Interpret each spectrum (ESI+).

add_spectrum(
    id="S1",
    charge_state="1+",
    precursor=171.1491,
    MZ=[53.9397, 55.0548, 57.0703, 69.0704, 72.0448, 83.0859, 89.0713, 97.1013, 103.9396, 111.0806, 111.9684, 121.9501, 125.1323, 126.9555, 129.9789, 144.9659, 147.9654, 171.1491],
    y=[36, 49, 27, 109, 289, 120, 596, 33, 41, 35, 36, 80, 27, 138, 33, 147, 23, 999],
    assignment=["", "C4H7+ (loss of C5H12N2O)", "C4H9+ (loss of C5H10N2O)", "C5H9+ (loss of C4H10N2O)", "C3H6NO+ (loss of C6H13N)", "C6H11+ (loss of C3H8N2O)", "C3H9N2O+ (loss of C6H10)", "C7H13+ (loss of C2H6N2O)", "", "C7H11O+ (loss of C2H8N2)", "", "", "", "", "", "", "", "C9H19N2O+ (precursor)"]
)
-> Ion C9H19N2O+, likely [M+H]+ of C9H18N2O; structure open. Estimated probability 0.91. Retention time: 29.1 min.

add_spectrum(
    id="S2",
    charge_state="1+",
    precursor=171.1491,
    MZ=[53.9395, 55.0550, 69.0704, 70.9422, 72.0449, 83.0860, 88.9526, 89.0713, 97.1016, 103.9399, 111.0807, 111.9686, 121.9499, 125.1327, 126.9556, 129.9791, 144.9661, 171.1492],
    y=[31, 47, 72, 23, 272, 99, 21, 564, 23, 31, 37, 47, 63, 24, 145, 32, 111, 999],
    assignment=["", "C4H7+ (loss of C5H12N2O)", "C5H9+ (loss of C4H10N2O)", "", "C3H6NO+ (loss of C6H13N)", "C6H11+ (loss of C3H8N2O)", "", "C3H9N2O+ (loss of C6H10)", "C7H13+ (loss of C2H6N2O)", "", "C7H11O+ (loss of C2H8N2)", "", "", "", "", "", "", "C9H19N2O+ (precursor)"]
)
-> Ion C9H19N2O+, likely [M+H]+ of C9H18N2O; structure open. Estimated probability 0.91. Retention time: 29.2 min.

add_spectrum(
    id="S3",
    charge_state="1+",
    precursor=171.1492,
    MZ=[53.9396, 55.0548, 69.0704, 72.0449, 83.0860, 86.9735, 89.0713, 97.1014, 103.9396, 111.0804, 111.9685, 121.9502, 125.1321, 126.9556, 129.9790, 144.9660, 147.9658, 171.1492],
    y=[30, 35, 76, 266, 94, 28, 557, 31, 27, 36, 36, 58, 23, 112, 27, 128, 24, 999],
    assignment=["", "C4H7+ (loss of C5H12N2O)", "C5H9+ (loss of C4H10N2O)", "C3H6NO+ (loss of C6H13N)", "C6H11+ (loss of C3H8N2O)", "", "C3H9N2O+ (loss of C6H10)", "C7H13+ (loss of C2H6N2O)", "", "C7H11O+ (loss of C2H8N2)", "", "", "", "", "", "", "", "C9H19N2O+ (precursor)"]
)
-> Ion C9H19N2O+, likely [M+H]+ of C9H18N2O; structure open. Estimated probability 0.91. Retention time: 29.3 min.

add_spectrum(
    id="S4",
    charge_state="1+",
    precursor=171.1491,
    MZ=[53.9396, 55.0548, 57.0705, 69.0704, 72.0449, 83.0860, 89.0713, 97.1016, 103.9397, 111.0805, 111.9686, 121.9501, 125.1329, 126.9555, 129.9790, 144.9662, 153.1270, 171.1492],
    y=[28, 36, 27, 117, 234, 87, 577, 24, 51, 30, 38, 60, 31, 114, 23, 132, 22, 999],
    assignment=["", "C4H7+ (loss of C5H12N2O)", "C4H9+ (loss of C5H10N2O)", "C5H9+ (loss of C4H10N2O)", "C3H6NO+ (loss of C6H13N)", "C6H11+ (loss of C3H8N2O)", "C3H9N2O+ (loss of C6H10)", "C7H13+ (loss of C2H6N2O)", "", "C7H11O+ (loss of C2H8N2)", "", "", "", "", "", "", "", "C9H19N2O+ (precursor)"]
)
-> Ion C9H19N2O+, likely [M+H]+ of C9H18N2O; structure open. Estimated probability 0.91. Retention time: 29.5 min.

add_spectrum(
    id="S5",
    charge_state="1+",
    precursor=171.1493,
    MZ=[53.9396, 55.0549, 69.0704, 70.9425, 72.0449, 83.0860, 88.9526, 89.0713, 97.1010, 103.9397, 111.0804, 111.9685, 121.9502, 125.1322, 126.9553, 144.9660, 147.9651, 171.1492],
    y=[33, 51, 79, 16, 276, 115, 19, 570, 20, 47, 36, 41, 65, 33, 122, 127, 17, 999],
    assignment=["", "C4H7+ (loss of C5H12N2O)", "C5H9+ (loss of C4H10N2O)", "", "C3H6NO+ (loss of C6H13N)", "C6H11+ (loss of C3H8N2O)", "", "C3H9N2O+ (loss of C6H10)", "", "", "C7H11O+ (loss of C2H8N2)", "", "", "", "", "", "", "C9H19N2O+ (precursor)"]
)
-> Ion C9H19N2O+, likely [M+H]+ of C9H18N2O; structure open. Estimated probability 0.91. Retention time: 29.6 min.

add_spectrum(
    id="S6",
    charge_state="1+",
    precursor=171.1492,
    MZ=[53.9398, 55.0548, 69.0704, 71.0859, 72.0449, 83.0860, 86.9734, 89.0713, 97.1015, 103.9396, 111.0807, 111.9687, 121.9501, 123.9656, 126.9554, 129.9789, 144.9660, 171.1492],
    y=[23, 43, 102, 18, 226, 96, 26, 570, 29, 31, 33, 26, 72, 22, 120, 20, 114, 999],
    assignment=["", "C4H7+ (loss of C5H12N2O)", "C5H9+ (loss of C4H10N2O)", "", "C3H6NO+ (loss of C6H13N)", "C6H11+ (loss of C3H8N2O)", "", "C3H9N2O+ (loss of C6H10)", "C7H13+ (loss of C2H6N2O)", "", "C7H11O+ (loss of C2H8N2)", "", "", "", "", "", "", "C9H19N2O+ (precursor)"]
)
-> Ion C9H19N2O+, likely [M+H]+ of C9H18N2O; structure open. Estimated probability 0.91. Retention time: 29.7 min.

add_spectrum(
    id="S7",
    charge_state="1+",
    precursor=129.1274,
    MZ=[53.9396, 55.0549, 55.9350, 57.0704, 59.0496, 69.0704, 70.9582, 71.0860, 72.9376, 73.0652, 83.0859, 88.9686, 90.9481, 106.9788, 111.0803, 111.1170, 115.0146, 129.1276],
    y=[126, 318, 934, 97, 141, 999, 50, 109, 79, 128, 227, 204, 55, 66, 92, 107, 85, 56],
    assignment=["", "C4H7+ (loss of C4H10O)", "", "C4H9+ (loss of C4H8O)", "C3H7O+ (loss of C5H10)", "C5H9+ (loss of C3H8O)", "", "C5H11+ (loss of C3H6O)", "", "C4H9O+ (loss of C4H8)", "C6H11+ (loss of C2H6O)", "", "", "", "", "C8H15+ (loss of H2O)", "", "C8H17O+ (precursor)"]
)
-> Ion C8H17O+, likely [M+H]+ of C8H16O; structure open. Estimated probability 0.98. Retention time: 29.8 min.
Ranked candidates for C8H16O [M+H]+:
- 1-Octen-3-ol, C=CC(O)CCCCC, p=0.31
- 2-Ethylhexanal, CCCCC(C=O)CC, p=0.05
- something else, p=0.64

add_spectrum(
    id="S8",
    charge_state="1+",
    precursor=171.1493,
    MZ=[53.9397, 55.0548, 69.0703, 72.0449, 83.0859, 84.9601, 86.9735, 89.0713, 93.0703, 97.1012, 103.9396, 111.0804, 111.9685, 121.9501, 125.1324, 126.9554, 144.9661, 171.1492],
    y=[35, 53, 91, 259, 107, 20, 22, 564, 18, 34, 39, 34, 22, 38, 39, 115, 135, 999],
    assignment=["", "C4H7+ (loss of C5H12N2O)", "C5H9+ (loss of C4H10N2O)", "C3H6NO+ (loss of C6H13N)", "C6H11+ (loss of C3H8N2O)", "", "", "C3H9N2O+ (loss of C6H10)", "", "C7H13+ (loss of C2H6N2O)", "", "C7H11O+ (loss of C2H8N2)", "", "", "", "", "", "C9H19N2O+ (precursor)"]
)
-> Ion C9H19N2O+, likely [M+H]+ of C9H18N2O; structure open. Estimated probability 0.91. Retention time: 29.8 min.

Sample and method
Organism or sample type: Pavona decussata
Acquired on: ThermoTM Q-ExactiveTM mass spectrometer
Preparation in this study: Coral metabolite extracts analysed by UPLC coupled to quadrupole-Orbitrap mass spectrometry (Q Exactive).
Material: coral
Study: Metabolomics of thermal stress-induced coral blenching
